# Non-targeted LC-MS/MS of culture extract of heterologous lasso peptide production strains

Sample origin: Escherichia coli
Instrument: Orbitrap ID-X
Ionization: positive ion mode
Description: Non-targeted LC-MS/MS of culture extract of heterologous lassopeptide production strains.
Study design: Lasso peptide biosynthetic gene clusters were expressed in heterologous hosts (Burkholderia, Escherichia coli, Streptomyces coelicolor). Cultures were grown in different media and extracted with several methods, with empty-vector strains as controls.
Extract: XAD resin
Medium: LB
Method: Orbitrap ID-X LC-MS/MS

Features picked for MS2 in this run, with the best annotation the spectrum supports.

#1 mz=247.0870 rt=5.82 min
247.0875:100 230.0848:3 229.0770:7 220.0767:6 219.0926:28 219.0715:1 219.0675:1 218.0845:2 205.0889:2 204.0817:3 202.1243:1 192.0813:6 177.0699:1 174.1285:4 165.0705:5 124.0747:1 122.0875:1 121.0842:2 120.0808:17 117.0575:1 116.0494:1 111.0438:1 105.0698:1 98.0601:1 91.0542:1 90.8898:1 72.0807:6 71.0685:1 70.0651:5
Fragment formulas: 229.0770 C16H9N2+, 220.0767 C15H10NO+, 219.0926 C15H11N2+, 204.0817 C15H10N+, 192.0813 C14H10N+, 165.0705 C13H9+. Likely formula C16H10N2O ([M+H]+, ion C16H11N2O+).
Candidates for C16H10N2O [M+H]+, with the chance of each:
- 2-(2-oxo-1H-indol-3-ylidene)-2-phenylacetonitrile, N#CC(=C1C(=O)Nc2ccccc21)c1ccccc1, p=0.08
- Oc1c2ccccc2c2c3c(cccc13)C=CN=N2, p=0.04
- O=C1Nc2ccccc2C1=C1C=Nc2ccccc21 (in silico), p=0.04
- something else, p=0.84

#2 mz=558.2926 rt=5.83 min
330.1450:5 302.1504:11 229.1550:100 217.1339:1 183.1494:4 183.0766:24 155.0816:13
Assigned ions: 229.1550 C11H21N2O3+, 183.0766 C8H11N2O3+. Likely formula C28H39N5O7 ([M+H]+, ion C28H40N5O7+). Likely class: Polypeptides.
Candidates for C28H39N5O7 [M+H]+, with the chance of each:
- CCC(C)C(NC(=O)C1CCCN1C(=O)C(Cc1ccccc1)NC(=O)C(C)NC(=O)C1CCC(=O)N1)C(=O)O (in silico), p=0.10
- CC(C)CC(NC(=O)C1CCCN1C(=O)C(Cc1ccccc1)NC(=O)C(C)NC(=O)C1CCC(=O)N1)C(=O)O (in silico), p=0.06
- something else, p=0.84

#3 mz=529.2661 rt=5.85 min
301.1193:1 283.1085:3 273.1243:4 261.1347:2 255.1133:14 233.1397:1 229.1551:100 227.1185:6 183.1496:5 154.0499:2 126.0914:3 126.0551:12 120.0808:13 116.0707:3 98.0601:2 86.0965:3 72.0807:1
Ion formula C27H37N4O7+; adduct and structure open.

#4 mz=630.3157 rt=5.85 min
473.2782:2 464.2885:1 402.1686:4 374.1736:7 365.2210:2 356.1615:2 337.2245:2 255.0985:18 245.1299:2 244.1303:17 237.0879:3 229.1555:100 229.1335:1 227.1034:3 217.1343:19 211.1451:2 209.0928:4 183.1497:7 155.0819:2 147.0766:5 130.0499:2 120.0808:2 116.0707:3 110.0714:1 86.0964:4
Likely formula C31H43N5O9 ([M+H]+, ion C31H44N5O9+).

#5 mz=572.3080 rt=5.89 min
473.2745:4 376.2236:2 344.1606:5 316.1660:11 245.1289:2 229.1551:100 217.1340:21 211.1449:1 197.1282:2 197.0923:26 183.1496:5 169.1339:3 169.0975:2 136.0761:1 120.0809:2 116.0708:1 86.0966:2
Peaks explained: 344.1606 C18H22N3O4+, 316.1660 C17H22N3O3+, 229.1551 C11H21N2O3+, 217.1340 C13H17N2O+, 197.0923 C9H13N2O3+, 183.1496 C10H19N2O+. Likely formula C29H41N5O7 ([M+H]+, ion C29H42N5O7+).

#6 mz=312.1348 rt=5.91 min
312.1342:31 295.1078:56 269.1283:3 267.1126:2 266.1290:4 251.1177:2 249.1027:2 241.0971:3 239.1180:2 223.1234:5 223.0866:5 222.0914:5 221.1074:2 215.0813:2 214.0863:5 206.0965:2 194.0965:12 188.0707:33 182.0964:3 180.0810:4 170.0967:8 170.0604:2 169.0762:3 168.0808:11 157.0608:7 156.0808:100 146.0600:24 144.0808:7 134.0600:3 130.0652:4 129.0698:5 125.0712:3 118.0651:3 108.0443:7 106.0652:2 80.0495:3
Ion formula C17H18N3O3+; adduct and structure open.

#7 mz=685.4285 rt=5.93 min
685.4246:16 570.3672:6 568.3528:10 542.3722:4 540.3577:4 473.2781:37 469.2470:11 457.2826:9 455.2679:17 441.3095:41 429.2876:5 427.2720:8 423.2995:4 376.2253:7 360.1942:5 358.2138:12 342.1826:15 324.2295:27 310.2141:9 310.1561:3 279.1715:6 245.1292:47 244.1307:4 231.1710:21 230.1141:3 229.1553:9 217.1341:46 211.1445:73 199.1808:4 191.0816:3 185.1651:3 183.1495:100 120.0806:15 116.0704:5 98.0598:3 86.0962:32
Likely formula C36H56N6O7 ([M+H]+, ion C36H57N6O7+). Likely class: Polypeptides.
Candidates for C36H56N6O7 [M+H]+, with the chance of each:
- CCC(C)C(NC(=O)C(NC(=O)C1CCCN1C(=O)C(Cc1ccccc1)NC(=O)C1CCCN1)C(C)CC)C(=O)NC(C(=O)O)C(C)C, p=0.30
- something else, p=0.70

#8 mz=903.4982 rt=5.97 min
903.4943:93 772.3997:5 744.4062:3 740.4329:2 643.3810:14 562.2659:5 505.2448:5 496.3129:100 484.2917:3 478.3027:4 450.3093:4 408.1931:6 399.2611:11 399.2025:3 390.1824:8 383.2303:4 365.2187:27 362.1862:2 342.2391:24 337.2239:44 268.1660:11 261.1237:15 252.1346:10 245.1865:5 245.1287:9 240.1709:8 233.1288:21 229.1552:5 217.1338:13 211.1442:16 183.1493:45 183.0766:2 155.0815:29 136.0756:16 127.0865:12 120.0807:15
Likely formula C47H66N8O10 ([M+H]+, ion C47H67N8O10+). Likely class: Carboxylic acids and derivatives.
Candidates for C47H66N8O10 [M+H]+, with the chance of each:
- CCC(C)C(NC(=O)C1CCCN1C(=O)CNC(=O)C1CCCN1C(=O)C(Cc1ccccc1)NC(=O)C1CCCN1C(=O)C(N)Cc1ccc(O)cc1)C(=O)NC(CC(C)C)C(=O)O (in silico), p=0.09
- CC(C)CC(NC(=O)C(CC(C)C)NC(=O)C1CCCN1C(=O)CNC(=O)C1CCCN1C(=O)C(Cc1ccccc1)NC(=O)C1CCCN1C(=O)C(N)Cc1ccc(O)cc1)C(=O)O (in silico), p=0.04
- something else, p=0.87

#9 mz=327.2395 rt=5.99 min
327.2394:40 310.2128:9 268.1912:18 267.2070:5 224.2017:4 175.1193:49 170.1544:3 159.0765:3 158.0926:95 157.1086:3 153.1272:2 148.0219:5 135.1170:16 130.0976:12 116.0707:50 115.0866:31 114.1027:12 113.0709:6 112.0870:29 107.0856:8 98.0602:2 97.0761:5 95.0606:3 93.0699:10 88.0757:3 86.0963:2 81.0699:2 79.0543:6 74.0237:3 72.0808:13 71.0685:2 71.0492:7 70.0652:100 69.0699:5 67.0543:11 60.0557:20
Assigned ions: 158.0926 C6H12N3O2+, 116.0707 C5H10NO2+, 70.0652 C4H8N+. Likely formula C16H30N4O3 ([M+H]+, ion C16H31N4O3+). Likely class: Carboxylic acids and derivatives.

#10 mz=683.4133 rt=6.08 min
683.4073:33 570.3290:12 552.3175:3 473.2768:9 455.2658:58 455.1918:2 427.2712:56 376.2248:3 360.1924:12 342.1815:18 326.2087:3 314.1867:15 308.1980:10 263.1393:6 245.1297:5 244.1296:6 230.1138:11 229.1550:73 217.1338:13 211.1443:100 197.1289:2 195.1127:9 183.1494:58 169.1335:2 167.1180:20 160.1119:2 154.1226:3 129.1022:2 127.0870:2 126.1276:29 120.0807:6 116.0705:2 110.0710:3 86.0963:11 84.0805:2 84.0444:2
Fragments: 455.2658 C25H35N4O4+, 229.1550 C11H21N2O3+, 211.1443 C11H19N2O2+. Likely formula C36H54N6O7 ([M+H]+, ion C36H55N6O7+). Likely class: Polypeptides.

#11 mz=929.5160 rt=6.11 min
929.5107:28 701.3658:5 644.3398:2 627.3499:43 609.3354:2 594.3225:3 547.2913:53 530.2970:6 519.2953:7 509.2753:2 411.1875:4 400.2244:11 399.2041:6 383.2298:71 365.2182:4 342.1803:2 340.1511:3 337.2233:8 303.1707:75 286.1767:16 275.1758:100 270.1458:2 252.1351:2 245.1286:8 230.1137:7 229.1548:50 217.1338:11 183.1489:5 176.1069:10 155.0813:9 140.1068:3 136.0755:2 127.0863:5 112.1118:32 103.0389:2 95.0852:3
Assigned ions: 303.1707 C17H23N2O3+, 275.1758 C16H23N2O2+, 229.1548 C11H21N2O3+, 217.1338 C13H17N2O+, 176.1069 C11H14NO+, 112.1118 C7H14N+. Likely formula C49H68N8O10 ([M+H]+, ion C49H69N8O10+).

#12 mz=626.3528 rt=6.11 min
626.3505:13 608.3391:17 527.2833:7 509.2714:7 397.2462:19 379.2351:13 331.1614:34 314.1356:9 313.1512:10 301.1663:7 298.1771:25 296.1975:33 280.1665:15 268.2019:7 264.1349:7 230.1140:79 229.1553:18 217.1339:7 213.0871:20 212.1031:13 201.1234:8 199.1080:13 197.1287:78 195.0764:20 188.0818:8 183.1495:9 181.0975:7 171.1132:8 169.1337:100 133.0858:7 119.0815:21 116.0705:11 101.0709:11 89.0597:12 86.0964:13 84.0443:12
Likely formula C28H47N7O9 ([M+H]+, ion C28H48N7O9+).

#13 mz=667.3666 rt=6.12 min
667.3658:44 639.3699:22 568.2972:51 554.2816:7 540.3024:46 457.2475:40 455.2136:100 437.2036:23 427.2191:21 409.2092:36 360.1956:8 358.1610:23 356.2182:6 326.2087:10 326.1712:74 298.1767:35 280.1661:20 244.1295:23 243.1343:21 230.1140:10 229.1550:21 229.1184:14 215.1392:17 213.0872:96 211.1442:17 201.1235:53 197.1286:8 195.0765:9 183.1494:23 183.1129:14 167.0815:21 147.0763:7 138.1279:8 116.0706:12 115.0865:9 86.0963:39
Likely formula C31H50N6O10 ([M+H]+, ion C31H51N6O10+). Likely class: Peptidomimetics.

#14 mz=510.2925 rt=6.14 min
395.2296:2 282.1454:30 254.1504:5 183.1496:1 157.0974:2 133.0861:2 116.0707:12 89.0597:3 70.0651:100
Likely formula C24H39N5O7 ([M+H]+, ion C24H40N5O7+). Likely class: Polypeptides.
Candidates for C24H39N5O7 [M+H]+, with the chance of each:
- CCC(C)C(NC(=O)C1CCCN1C(=O)C(CO)NC(=O)C1CCCN1)C(=O)N1CCCC1C(=O)O (in silico), p=0.16
- CCC(C)C(NC(=O)C1CCCN1C(=O)C1CCCN1C(=O)C(N)CO)C(=O)N1CCCC1C(=O)O (in silico), p=0.05
- something else, p=0.79

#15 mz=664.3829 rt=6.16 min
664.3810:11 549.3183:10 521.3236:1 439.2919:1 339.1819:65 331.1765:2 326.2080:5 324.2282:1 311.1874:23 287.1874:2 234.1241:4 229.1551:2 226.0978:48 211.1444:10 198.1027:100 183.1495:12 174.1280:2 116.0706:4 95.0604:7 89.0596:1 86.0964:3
Assigned ions: 311.1874 C18H23N4O+, 226.0978 C13H12N3O+, 198.1027 C12H12N3+, 183.1495 C10H19N2O+. Likely formula C35H49N7O6 ([M+H]+, ion C35H50N7O6+). Likely class: Carboxylic acids and derivatives.

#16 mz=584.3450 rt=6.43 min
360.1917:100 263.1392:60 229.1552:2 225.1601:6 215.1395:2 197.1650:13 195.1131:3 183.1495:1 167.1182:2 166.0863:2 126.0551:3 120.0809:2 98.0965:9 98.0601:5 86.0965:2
Likely formula C31H45N5O6 ([M+H]+, ion C31H46N5O6+). Likely class: Polypeptides.

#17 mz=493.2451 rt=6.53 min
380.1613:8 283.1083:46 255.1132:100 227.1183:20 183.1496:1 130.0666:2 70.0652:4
Ion formula C27H33N4O5+; adduct and structure open. Another ion of the same compound would help confirm this.

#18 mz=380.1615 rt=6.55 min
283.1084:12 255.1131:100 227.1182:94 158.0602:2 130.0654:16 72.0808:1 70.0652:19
Ion formula C21H22N3O4+; adduct and structure open.
